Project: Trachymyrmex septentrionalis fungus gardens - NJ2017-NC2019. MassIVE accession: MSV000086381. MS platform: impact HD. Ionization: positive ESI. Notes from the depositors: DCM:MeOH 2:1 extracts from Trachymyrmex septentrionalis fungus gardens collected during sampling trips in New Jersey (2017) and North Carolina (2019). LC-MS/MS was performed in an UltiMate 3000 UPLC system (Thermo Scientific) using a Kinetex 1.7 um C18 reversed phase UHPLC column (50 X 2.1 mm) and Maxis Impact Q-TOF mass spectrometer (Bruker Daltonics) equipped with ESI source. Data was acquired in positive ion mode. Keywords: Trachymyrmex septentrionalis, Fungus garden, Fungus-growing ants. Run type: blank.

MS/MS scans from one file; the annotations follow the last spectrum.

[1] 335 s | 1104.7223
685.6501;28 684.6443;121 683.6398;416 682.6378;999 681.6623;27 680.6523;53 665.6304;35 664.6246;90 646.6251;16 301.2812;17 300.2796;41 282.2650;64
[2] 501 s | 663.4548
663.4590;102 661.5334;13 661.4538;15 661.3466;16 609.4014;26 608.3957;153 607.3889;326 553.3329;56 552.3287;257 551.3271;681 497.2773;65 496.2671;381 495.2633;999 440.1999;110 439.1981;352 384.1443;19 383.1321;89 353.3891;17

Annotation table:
1 (1104.7223): The ion is C54H107NO19P+. Estimated probability 0.90.
Peak assignments: m/z 664.6246 C42H82NO4+
2 (663.4548): Putatively Tris(2,4-di-tert-butylphenyl)phosphate (C42H63O4P, [M+H]+): CC(C)(C)c1ccc(OP(=O)(Oc2ccc(C(C)(C)C)cc2C(C)(C)C)Oc2ccc(C(C)(C)C)cc2C(C)(C)C)c(C(C)(C)C)c1.
Peak assignments: m/z 551.3271 C34H48O4P+; m/z 663.4590 precursor
